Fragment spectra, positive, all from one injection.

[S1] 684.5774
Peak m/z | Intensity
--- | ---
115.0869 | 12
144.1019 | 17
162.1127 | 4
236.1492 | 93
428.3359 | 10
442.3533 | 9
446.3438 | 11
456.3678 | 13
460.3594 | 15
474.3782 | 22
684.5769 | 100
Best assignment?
Lipid: DGTS 30:0 (C40H77NO7, [M+H]+). Elutes at 5.9 min.
Peaks:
- 684.5769 precursor
- 474.3782 C26H52NO6+
- 456.3678 C26H50NO5+
- 442.3533 C25H48NO5+
- 236.1492 C10H22NO5+
- 162.1127 C7H16NO3+
- 144.1019 C7H14NO2+

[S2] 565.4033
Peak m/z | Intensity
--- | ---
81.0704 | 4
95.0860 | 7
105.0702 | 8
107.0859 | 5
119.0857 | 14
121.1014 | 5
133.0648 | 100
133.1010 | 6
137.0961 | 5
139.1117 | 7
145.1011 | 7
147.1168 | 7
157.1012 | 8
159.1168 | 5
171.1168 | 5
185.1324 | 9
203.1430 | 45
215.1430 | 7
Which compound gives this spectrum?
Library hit: Canthaxanthin (Euglenanone); C40H52O2; [M+H]+; CC(C=CC=C(C)C=CC1=C(C)C(=O)CCC1(C)C)=CC=CC=C(C)C=CC=C(C)C=CC1=C(C)C(=O)CCC1(C)C. Class: Lipids and lipid-like molecules / Prenol lipids. Elutes at 5.9 min.
Peaks:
- 215.1430 C15H19O+
- 203.1430 C14H19O+ (*C=C(C)C=CC1=C(C)C(=O)CCC1(C)C)
- 185.1324 C14H17+
- 171.1168 C13H15+
- 159.1168 C12H15+
- 157.1012 C12H13+
- 147.1168 C11H15+
- 145.1011 C11H13+
- 139.1117 C9H15O+ (*C1=C(C)C(=O)CCC1(C)C)
- 137.0961 C9H13O+ (*C1=C(C)C(=O)CCC1(C)C)
- 133.1010 C10H13+
- 133.0648 C9H9O+
- 119.0857 C9H11+
- 107.0859 C8H11+
- 105.0702 C8H9+
- 95.0860 C7H11+
- 81.0704 C6H9+

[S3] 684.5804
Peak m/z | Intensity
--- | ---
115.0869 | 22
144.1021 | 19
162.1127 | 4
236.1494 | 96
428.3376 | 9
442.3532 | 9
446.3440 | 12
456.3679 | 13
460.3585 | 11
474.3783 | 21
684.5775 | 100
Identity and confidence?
Ion C40H78NO7+, likely [M+H]+ of C40H77NO7; structure open. Likely class: Glycerolipids. Elutes at 6.1 min.
Peaks:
- 684.5775 precursor
- 474.3783 C26H52NO6+
- 456.3679 C26H50NO5+
- 442.3532 C25H48NO5+
- 428.3376 C24H46NO5+
- 236.1494 C10H22NO5+
- 162.1127 C7H16NO3+
- 144.1021 C7H14NO2+

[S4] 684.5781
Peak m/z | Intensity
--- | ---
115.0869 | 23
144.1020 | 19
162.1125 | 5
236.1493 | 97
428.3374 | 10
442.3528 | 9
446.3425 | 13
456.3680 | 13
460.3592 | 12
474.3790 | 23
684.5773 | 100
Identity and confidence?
Lipid: DGTS 30:0 (C40H77NO7, [M+H]+). Elutes at 6.1 min.
Peaks:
- 684.5773 precursor
- 474.3790 C26H52NO6+
- 456.3680 C26H50NO5+
- 442.3528 C25H48NO5+
- 428.3374 C24H46NO5+
- 236.1493 C10H22NO5+
- 162.1125 C7H16NO3+
- 144.1020 C7H14NO2+

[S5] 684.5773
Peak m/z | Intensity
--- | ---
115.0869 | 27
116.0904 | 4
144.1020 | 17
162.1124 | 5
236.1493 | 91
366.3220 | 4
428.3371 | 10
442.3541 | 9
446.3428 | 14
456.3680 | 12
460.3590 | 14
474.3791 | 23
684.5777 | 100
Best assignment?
DGTS or DGTA betaine lipid; DGTS 30:0; C40H77NO7; [M+H]+. Elutes at 6.2 min.
Peaks:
- 684.5777 precursor
- 474.3791 C26H52NO6+
- 456.3680 C26H50NO5+
- 442.3541 C25H48NO5+
- 428.3371 C24H46NO5+
- 236.1493 C10H22NO5+
- 162.1124 C7H16NO3+
- 144.1020 C7H14NO2+

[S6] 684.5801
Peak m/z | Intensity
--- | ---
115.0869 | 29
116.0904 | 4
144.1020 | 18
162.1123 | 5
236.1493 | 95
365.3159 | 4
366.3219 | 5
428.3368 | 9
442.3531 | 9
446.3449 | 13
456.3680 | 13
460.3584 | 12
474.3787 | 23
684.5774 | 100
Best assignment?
Ion C40H78NO7+, likely [M+H]+ of C40H77NO7; structure open. Likely class: Glycerolipids. Elutes at 6.3 min.
Peaks:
- 684.5774 precursor
- 474.3787 C26H52NO6+
- 456.3680 C26H50NO5+
- 442.3531 C25H48NO5+
- 428.3368 C24H46NO5+
- 236.1493 C10H22NO5+
- 162.1123 C7H16NO3+
- 144.1020 C7H14NO2+

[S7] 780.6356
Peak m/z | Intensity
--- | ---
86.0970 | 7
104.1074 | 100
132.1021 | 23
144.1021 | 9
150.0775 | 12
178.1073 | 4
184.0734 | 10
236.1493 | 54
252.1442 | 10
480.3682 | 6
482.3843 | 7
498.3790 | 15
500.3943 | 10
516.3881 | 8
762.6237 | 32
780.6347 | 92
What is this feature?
The ion is C46H86NO8+. Elutes at 6.3 min.
Peaks:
- 780.6347 precursor
- 762.6237 C46H84NO7+ (H2O lost)
- 500.3943 C28H54NO6+
- 498.3790 C28H52NO6+
- 482.3843 C28H52NO5+
- 480.3682 C28H50NO5+
- 252.1442 C10H22NO6+
- 236.1493 C10H22NO5+
- 184.0734 C9H12O4+•
- 178.1073 C7H16NO4+
- 144.1021 C7H14NO2+
- 132.1021 C6H14NO2+
- 104.1074 C5H14NO+
- 86.0970 C5H12N+

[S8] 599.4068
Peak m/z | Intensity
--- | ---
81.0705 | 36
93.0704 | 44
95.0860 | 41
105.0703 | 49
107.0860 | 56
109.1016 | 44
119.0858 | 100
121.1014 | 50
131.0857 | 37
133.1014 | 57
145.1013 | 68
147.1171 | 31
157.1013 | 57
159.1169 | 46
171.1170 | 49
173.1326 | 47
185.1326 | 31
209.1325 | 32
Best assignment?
The ion is C40H55O4+. Likely class: Prenol lipids. Elutes at 6.5 min.
Peaks:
- 209.1325 C16H17+
- 185.1326 C14H17+
- 173.1326 C13H17+
- 171.1170 C13H15+
- 159.1169 C12H15+
- 157.1013 C12H13+
- 147.1171 C11H15+
- 145.1013 C11H13+
- 133.1014 C10H13+
- 131.0857 C10H11+
- 119.0858 C9H11+
- 109.1016 C8H13+
- 107.0860 C8H11+
- 105.0703 C8H9+
- 95.0860 C7H11+
- 93.0704 C7H9+
- 81.0705 C6H9+

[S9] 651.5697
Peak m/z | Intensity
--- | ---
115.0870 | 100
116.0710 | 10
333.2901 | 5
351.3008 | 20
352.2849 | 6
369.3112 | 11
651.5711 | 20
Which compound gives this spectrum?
Ion C39H75N2O5+, likely [M+H]+ of C39H74N2O5; structure open. Likely class: Carboxylic acids and derivatives. Elutes at 6.5 min.
Ranked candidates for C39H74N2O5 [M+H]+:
- CCCCCCCCC=CCCCCCCCC(=O)OC(CCCCCCCCCCCCC)CC(=O)NC(CCCN)C(=O)O (in silico): 0.09
- CCCCCCCCC=CCCCCCCCC(=O)OC(CCCCCCCC)CCCCCCC(=O)NC(CCCN)C(=O)O: 0.07
- not listed: 0.84
Peaks:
- 651.5711 precursor
- 369.3112 C21H41N2O3+
- 352.2849 C21H38NO3+
- 351.3008 C21H39N2O2+
- 333.2901 C21H37N2O+
- 116.0710 C5H10NO2+
- 115.0870 C5H11N2O+

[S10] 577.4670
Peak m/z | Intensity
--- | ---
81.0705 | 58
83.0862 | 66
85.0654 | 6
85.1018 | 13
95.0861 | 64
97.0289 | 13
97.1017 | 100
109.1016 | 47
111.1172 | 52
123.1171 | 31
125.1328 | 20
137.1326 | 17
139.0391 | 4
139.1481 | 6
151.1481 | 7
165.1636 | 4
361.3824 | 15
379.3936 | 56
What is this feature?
[M+H]+ of C32H64O8: CC(O)CCCCCCCCCCCCCCCCCCCCCC(O)CCOC1OC(CO)C(O)C(O)C1O, or an isomer much like it. Likely class: Fatty Acyls. Elutes at 6.5 min.
Ranked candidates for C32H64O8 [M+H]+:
- CC(O)CCCCCCCCCCCCCCCCCCCCCC(O)CCOC1OC(CO)C(O)C(O)C1O: 0.39
- not listed: 0.61
Peaks:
- 379.3936 C26H51O+
- 165.1636 C12H21+
- 151.1481 C11H19+
- 139.1481 C10H19+
- 139.0391 C7H7O3+
- 137.1326 C10H17+
- 125.1328 C9H17+
- 111.1172 C8H15+
- 109.1016 C8H13+
- 97.1017 C7H13+
- 97.0289 C5H5O2+
- 95.0861 C7H11+
- 85.1018 C6H13+
- 85.0654 C5H9O+
- 83.0862 C6H11+
- 81.0705 C6H9+

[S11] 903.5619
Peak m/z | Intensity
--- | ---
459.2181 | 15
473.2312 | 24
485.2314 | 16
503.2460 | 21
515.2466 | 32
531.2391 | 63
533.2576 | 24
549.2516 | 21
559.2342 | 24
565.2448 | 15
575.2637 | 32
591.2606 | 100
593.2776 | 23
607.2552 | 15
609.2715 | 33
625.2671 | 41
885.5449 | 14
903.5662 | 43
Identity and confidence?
Ion C55H75N4O7+, likely [M+H]+ of C55H74N4O7; structure open. Likely class: Tetrapyrroles and derivatives. Elutes at 6.5 min.
Peaks:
- 903.5662 precursor
- 625.2671 C35H37N4O7+
- 609.2715 C35H37N4O6+
- 607.2552 C35H35N4O6+
- 593.2776 C35H37N4O5+
- 591.2606 C35H35N4O5+
- 575.2637 C32H37N3O7+•
- 565.2448 C33H33N4O5+
- 559.2342 C34H31N4O4+
- 549.2516 C33H33N4O4+
- 503.2460 C32H31N4O2+
- 473.2312 C28H31N3O4+•

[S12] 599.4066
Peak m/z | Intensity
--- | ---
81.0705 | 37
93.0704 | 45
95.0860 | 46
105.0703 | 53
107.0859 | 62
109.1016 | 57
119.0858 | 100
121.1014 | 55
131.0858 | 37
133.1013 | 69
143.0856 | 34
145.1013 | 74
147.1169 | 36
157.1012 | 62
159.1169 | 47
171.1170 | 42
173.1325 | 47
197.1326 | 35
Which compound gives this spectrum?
Level 3: related to the [M+H]+ ion of Astaxanthin, CC(C=CC=C(C)C=CC1C(C)C(=O)C(=O)CC1(C)C)=CC=CC=C(C)C=CC=C(C)C=CC1C(C)C(=O)C(=O)CC1(C)C, with +H2 (+2.0157 Da). 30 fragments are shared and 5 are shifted. So [M+H]+ of C40H54O4. Reads as two more hydrogens (a reduced form). The scaffold is a hypothesis. Elutes at 6.5 min.
Peaks:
- 197.1326 C15H17+
- 173.1325 C13H17+
- 171.1170 C13H15+
- 159.1169 C12H15+
- 157.1012 C12H13+
- 147.1169 C11H15+
- 145.1013 C11H13+
- 143.0856 C11H11+
- 133.1013 C10H13+
- 131.0858 C10H11+
- 119.0858 C9H11+
- 109.1016 C8H13+
- 107.0859 C8H11+
- 105.0703 C8H9+
- 95.0860 C7H11+
- 93.0704 C7H9+
- 81.0705 C6H9+

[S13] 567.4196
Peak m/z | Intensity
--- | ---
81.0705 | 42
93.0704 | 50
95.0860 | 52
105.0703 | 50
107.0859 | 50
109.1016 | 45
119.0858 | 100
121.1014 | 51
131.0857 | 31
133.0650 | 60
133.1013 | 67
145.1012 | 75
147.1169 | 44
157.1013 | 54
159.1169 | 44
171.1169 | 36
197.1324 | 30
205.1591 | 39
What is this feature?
Ion C40H55O2+, likely [M+H]+ of C40H54O2; structure open. Likely class: Prenol lipids. Elutes at 6.6 min.
Peaks:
- 205.1591 C14H21O+
- 197.1324 C15H17+
- 171.1169 C13H15+
- 159.1169 C12H15+
- 157.1013 C12H13+
- 147.1169 C11H15+
- 145.1012 C11H13+
- 133.1013 C10H13+
- 133.0650 C9H9O+
- 131.0857 C10H11+
- 119.0858 C9H11+
- 109.1016 C8H13+
- 107.0859 C8H11+
- 105.0703 C8H9+
- 95.0860 C7H11+
- 93.0704 C7H9+
- 81.0705 C6H9+

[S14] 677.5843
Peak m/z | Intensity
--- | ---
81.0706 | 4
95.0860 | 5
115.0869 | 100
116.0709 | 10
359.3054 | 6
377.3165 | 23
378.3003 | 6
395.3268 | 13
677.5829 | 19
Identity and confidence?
Ion C41H77N2O5+, likely [M+H]+ of C41H76N2O5; structure open. Likely class: Carboxylic acids and derivatives. Elutes at 6.6 min.
Ranked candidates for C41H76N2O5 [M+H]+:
- CCCCCCCCC=CCCCCCCCC(=O)OC(C=CCCCCCCCC)CCCCCCC(=O)NC(CCCN)C(=O)O: 0.06
- CCCCCCCCC=CCCCCCCCC(=O)OC(CCCCCC=CCCCCCCCC)CC(=O)NC(CCCN)C(=O)O (in silico): 0.05
- not listed: 0.89
Peaks:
- 677.5829 precursor
- 395.3268 C23H43N2O3+
- 378.3003 C23H40NO3+
- 377.3165 C23H41N2O2+
- 359.3054 C23H39N2O+
- 116.0709 C5H10NO2+
- 115.0869 C5H11N2O+
- 95.0860 C7H11+
- 81.0706 C6H9+

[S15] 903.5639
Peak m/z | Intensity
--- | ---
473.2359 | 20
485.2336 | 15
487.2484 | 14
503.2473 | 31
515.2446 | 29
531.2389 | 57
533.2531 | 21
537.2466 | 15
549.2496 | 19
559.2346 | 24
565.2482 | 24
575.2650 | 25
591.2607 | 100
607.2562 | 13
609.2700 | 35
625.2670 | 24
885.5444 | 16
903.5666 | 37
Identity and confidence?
Ion C55H75N4O7+, likely [M+H]+ of C55H74N4O7; structure open. Likely class: Tetrapyrroles and derivatives. Elutes at 6.6 min.
Peaks:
- 903.5666 precursor
- 625.2670 C35H37N4O7+
- 609.2700 C35H37N4O6+
- 607.2562 C35H35N4O6+
- 591.2607 C35H35N4O5+
- 575.2650 C35H35N4O4+
- 565.2482 C35H35NO6+•
- 559.2346 C34H31N4O4+
- 549.2496 C33H33N4O4+
- 537.2466 C29H35N3O7+•
- 503.2473 C34H33NO3+•

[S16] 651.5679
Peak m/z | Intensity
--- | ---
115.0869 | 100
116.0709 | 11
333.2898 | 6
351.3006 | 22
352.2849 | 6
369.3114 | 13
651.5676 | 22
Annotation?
Ion C39H75N2O5+, likely [M+H]+ of C39H74N2O5; structure open. Likely class: Carboxylic acids and derivatives. Elutes at 6.7 min.
Ranked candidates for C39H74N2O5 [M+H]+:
- CCCCCCCCC=CCCCCCCCC(=O)OC(CCCCCCCCCCCCC)CC(=O)NC(CCCN)C(=O)O (in silico): 0.09
- CCCCCCCCC=CCCCCCCCC(=O)OC(CCCCCCCC)CCCCCCC(=O)NC(CCCN)C(=O)O: 0.07
- not listed: 0.84
Peaks:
- 651.5676 precursor
- 369.3114 C21H41N2O3+
- 352.2849 C21H38NO3+
- 351.3006 C21H39N2O2+
- 333.2898 C21H37N2O+
- 116.0709 C5H10NO2+
- 115.0869 C5H11N2O+

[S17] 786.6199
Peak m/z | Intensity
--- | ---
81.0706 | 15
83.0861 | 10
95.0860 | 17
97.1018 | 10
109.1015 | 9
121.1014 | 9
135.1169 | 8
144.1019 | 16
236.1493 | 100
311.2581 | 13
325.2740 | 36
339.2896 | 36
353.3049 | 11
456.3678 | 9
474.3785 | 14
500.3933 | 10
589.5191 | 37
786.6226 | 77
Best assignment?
Lipid: DGTS 38:5 (C48H83NO7, [M+H]+). Elutes at 6.7 min.
Peaks:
- 786.6226 precursor
- 589.5191 C38H69O4+
- 474.3785 C26H52NO6+
- 456.3678 C26H50NO5+
- 353.3049 C22H41O3+
- 339.2896 C21H39O3+
- 325.2740 C20H37O3+
- 311.2581 C19H35O3+
- 236.1493 C10H22NO5+
- 144.1019 C7H14NO2+
- 109.1015 C8H13+
- 97.1018 C7H13+
- 95.0860 C7H11+
- 83.0861 C6H11+
- 81.0706 C6H9+

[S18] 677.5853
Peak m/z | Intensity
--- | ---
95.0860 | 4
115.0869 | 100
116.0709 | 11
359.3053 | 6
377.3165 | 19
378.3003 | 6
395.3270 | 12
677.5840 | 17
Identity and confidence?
Ion C41H77N2O5+, likely [M+H]+ of C41H76N2O5; structure open. Likely class: Carboxylic acids and derivatives. Elutes at 6.7 min.
Ranked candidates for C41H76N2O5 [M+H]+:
- CCCCCCCCC=CCCCCCCCC(=O)OC(C=CCCCCCCCC)CCCCCCC(=O)NC(CCCN)C(=O)O: 0.06
- CCCCCCCCC=CCCCCCCCC(=O)OC(CCCCCC=CCCCCCCCC)CC(=O)NC(CCCN)C(=O)O (in silico): 0.05
- not listed: 0.89
Peaks:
- 677.5840 precursor
- 395.3270 C23H43N2O3+
- 378.3003 C23H40NO3+
- 377.3165 C23H41N2O2+
- 359.3053 C23H39N2O+
- 116.0709 C5H10NO2+
- 115.0869 C5H11N2O+
- 95.0860 C7H11+

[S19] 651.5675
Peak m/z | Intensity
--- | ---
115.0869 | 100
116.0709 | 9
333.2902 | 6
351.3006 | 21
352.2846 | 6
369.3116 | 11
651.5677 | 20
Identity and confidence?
Ion C39H75N2O5+, likely [M+H]+ of C39H74N2O5; structure open. Likely class: Carboxylic acids and derivatives. Elutes at 6.8 min.
Ranked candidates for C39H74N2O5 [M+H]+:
- CCCCCCCCC=CCCCCCCCC(=O)OC(CCCCCCCCCCCCC)CC(=O)NC(CCCN)C(=O)O (in silico): 0.09
- CCCCCCCCC=CCCCCCCCC(=O)OC(CCCCCCCC)CCCCCCC(=O)NC(CCCN)C(=O)O: 0.07
- not listed: 0.84
Peaks:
- 651.5677 precursor
- 369.3116 C21H41N2O3+
- 352.2846 C21H38NO3+
- 351.3006 C21H39N2O2+
- 333.2902 C21H37N2O+
- 116.0709 C5H10NO2+
- 115.0869 C5H11N2O+

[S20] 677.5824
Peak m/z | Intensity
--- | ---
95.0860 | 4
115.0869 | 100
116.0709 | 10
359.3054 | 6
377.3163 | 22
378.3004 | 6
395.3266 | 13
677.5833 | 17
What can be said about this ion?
Ion C41H77N2O5+, likely [M+H]+ of C41H76N2O5; structure open. Likely class: Carboxylic acids and derivatives. Elutes at 6.8 min.
Ranked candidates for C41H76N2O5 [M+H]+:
- CCCCCCCCC=CCCCCCCCC(=O)OC(C=CCCCCCCCC)CCCCCCC(=O)NC(CCCN)C(=O)O: 0.06
- CCCCCCCCC=CCCCCCCCC(=O)OC(CCCCCC=CCCCCCCCC)CC(=O)NC(CCCN)C(=O)O (in silico): 0.05
- not listed: 0.89
Peaks:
- 677.5833 precursor
- 395.3266 C23H43N2O3+
- 378.3004 C23H40NO3+
- 377.3163 C23H41N2O2+
- 359.3054 C23H39N2O+
- 116.0709 C5H10NO2+
- 115.0869 C5H11N2O+
- 95.0860 C7H11+

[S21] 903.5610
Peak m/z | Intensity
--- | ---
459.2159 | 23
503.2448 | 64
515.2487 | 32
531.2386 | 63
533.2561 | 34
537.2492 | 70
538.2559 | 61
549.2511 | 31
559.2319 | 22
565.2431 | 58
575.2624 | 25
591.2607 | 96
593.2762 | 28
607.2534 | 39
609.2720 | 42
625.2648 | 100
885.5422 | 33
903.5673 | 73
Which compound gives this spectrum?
Ion C55H75N4O7+, likely [M+H]+ of C55H74N4O7; structure open. Likely class: Tetrapyrroles and derivatives. Elutes at 6.8 min.
Peaks:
- 903.5673 precursor
- 625.2648 C35H37N4O7+
- 609.2720 C35H37N4O6+
- 593.2762 C35H37N4O5+
- 591.2607 C35H35N4O5+
- 575.2624 C32H37N3O7+•
- 559.2319 C31H33N3O7+•
- 549.2511 C33H33N4O4+
- 538.2559 C29H36N3O7+
- 537.2492 C32H33N4O4+

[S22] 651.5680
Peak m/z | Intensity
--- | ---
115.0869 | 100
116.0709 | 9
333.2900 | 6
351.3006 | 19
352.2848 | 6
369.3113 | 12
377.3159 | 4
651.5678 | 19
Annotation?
Ion C39H75N2O5+, likely [M+H]+ of C39H74N2O5; structure open. Likely class: Carboxylic acids and derivatives. Elutes at 6.9 min.
Ranked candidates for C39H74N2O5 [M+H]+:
- CCCCCCCCC=CCCCCCCCC(=O)OC(CCCCCCCCCCCCC)CC(=O)NC(CCCN)C(=O)O (in silico): 0.09
- CCCCCCCCC=CCCCCCCCC(=O)OC(CCCCCCCC)CCCCCCC(=O)NC(CCCN)C(=O)O: 0.07
- not listed: 0.84
Peaks:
- 651.5678 precursor
- 377.3159 C23H41N2O2+
- 369.3113 C21H41N2O3+
- 352.2848 C21H38NO3+
- 351.3006 C21H39N2O2+
- 333.2900 C21H37N2O+
- 116.0709 C5H10NO2+
- 115.0869 C5H11N2O+

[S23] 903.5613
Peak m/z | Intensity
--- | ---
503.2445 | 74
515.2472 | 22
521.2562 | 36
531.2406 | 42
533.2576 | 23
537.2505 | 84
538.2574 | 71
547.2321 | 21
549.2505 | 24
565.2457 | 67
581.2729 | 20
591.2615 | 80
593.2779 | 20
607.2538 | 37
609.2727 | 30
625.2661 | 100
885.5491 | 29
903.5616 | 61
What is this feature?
Ion C55H75N4O7+, likely [M+H]+ of C55H74N4O7; structure open. Likely class: Tetrapyrroles and derivatives. Elutes at 6.9 min.
Peaks:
- 903.5616 precursor
- 625.2661 C35H37N4O7+
- 609.2727 C35H37N4O6+
- 593.2779 C35H37N4O5+
- 591.2615 C35H35N4O5+
- 565.2457 C33H33N4O5+
- 549.2505 C33H33N4O4+
- 547.2321 C30H33N3O7+•
- 538.2574 C29H36N3O7+
- 537.2505 C32H33N4O4+
- 515.2472 C35H33NO3+•

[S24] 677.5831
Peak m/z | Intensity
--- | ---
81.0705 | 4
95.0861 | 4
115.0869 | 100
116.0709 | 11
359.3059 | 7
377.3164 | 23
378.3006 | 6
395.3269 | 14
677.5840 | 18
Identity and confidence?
Ion C41H77N2O5+, likely [M+H]+ of C41H76N2O5; structure open. Likely class: Carboxylic acids and derivatives. Elutes at 6.9 min.
Ranked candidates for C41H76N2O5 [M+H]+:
- CCCCCCCCC=CCCCCCCCC(=O)OC(C=CCCCCCCCC)CCCCCCC(=O)NC(CCCN)C(=O)O: 0.06
- CCCCCCCCC=CCCCCCCCC(=O)OC(CCCCCC=CCCCCCCCC)CC(=O)NC(CCCN)C(=O)O (in silico): 0.05
- not listed: 0.89
Peaks:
- 677.5840 precursor
- 395.3269 C23H43N2O3+
- 378.3006 C23H40NO3+
- 377.3164 C23H41N2O2+
- 359.3059 C23H39N2O+
- 116.0709 C5H10NO2+
- 115.0869 C5H11N2O+
- 95.0861 C7H11+
- 81.0705 C6H9+

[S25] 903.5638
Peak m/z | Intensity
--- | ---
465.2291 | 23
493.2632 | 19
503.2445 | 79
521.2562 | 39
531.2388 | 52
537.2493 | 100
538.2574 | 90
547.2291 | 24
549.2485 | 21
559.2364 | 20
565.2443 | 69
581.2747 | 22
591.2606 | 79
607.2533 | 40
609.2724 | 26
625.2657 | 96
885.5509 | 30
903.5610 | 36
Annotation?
Ion C55H75N4O7+, likely [M+H]+ of C55H74N4O7; structure open. Likely class: Tetrapyrroles and derivatives. Elutes at 6.9 min.
Peaks:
- 903.5610 precursor
- 885.5509 C55H73N4O6+ (H2O lost)
- 625.2657 C35H37N4O7+
- 609.2724 C35H37N4O6+
- 591.2606 C35H35N4O5+
- 581.2747 C34H37N4O5+
- 565.2443 C33H33N4O5+
- 549.2485 C30H35N3O7+•
- 538.2574 C29H36N3O7+
- 537.2493 C32H33N4O4+
- 493.2632 C36H33N2+

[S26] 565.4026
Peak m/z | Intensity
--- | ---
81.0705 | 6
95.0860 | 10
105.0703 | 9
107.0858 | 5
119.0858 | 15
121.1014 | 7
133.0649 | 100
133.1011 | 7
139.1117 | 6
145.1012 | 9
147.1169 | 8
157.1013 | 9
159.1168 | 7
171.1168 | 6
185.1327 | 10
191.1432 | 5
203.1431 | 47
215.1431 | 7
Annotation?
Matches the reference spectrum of Canthaxanthin (Euglenanone). Formula C40H52O2, ion [M+H]+, structure CC(C=CC=C(C)C=CC1=C(C)C(=O)CCC1(C)C)=CC=CC=C(C)C=CC=C(C)C=CC1=C(C)C(=O)CCC1(C)C. (Prenol lipids). Elutes at 6.9 min.
Peaks:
- 215.1431 C15H19O+
- 203.1431 C14H19O+
- 191.1432 C13H19O+
- 185.1327 C14H17+
- 171.1168 C13H15+
- 159.1168 C12H15+
- 157.1013 C12H13+
- 147.1169 C11H15+
- 145.1012 C11H13+
- 139.1117 C9H15O+
- 133.1011 C10H13+
- 133.0649 C9H9O+
- 119.0858 C9H11+
- 107.0858 C8H11+
- 105.0703 C8H9+
- 95.0860 C7H11+
- 81.0705 C6H9+

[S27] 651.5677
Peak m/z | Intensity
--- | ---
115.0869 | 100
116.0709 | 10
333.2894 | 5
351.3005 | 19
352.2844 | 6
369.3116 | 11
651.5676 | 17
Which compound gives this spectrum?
Ion C39H75N2O5+, likely [M+H]+ of C39H74N2O5; structure open. Likely class: Carboxylic acids and derivatives. Elutes at 7.0 min.
Ranked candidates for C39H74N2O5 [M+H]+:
- CCCCCCCCC=CCCCCCCCC(=O)OC(CCCCCCCCCCCCC)CC(=O)NC(CCCN)C(=O)O (in silico): 0.09
- CCCCCCCCC=CCCCCCCCC(=O)OC(CCCCCCCC)CCCCCCC(=O)NC(CCCN)C(=O)O: 0.07
- not listed: 0.84
Peaks:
- 651.5676 precursor
- 369.3116 C21H41N2O3+
- 352.2844 C21H38NO3+
- 351.3005 C21H39N2O2+
- 333.2894 C21H37N2O+
- 116.0709 C5H10NO2+
- 115.0869 C5H11N2O+

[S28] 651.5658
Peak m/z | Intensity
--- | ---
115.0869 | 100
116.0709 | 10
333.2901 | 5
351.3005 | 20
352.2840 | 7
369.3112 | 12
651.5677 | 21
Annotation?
Ion C39H75N2O5+, likely [M+H]+ of C39H74N2O5; structure open. Likely class: Carboxylic acids and derivatives. Elutes at 7.1 min.
Ranked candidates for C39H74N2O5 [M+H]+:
- CCCCCCCCC=CCCCCCCCC(=O)OC(CCCCCCCCCCCCC)CC(=O)NC(CCCN)C(=O)O (in silico): 0.09
- CCCCCCCCC=CCCCCCCCC(=O)OC(CCCCCCCC)CCCCCCC(=O)NC(CCCN)C(=O)O: 0.07
- not listed: 0.84
Peaks:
- 651.5677 precursor
- 369.3112 C21H41N2O3+
- 352.2840 C21H38NO3+
- 351.3005 C21H39N2O2+
- 333.2901 C21H37N2O+
- 116.0709 C5H10NO2+
- 115.0869 C5H11N2O+

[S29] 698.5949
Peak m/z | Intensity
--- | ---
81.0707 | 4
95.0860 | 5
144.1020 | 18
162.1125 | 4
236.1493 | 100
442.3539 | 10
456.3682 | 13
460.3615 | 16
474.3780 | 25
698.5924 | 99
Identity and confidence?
Fragments are those of a DGTS or DGTA betaine lipid. Mass fits DGTS 31:0, C41H79NO7, as [M+H]+. Elutes at 7.1 min.
Peaks:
- 698.5924 precursor
- 456.3682 C26H50NO5+
- 442.3539 C25H48NO5+
- 236.1493 C10H22NO5+
- 162.1125 C7H16NO3+
- 144.1020 C7H14NO2+
- 95.0860 C7H11+
- 81.0707 C6H9+

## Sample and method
Acquired on: Q Exactive
Run type: blank
Title: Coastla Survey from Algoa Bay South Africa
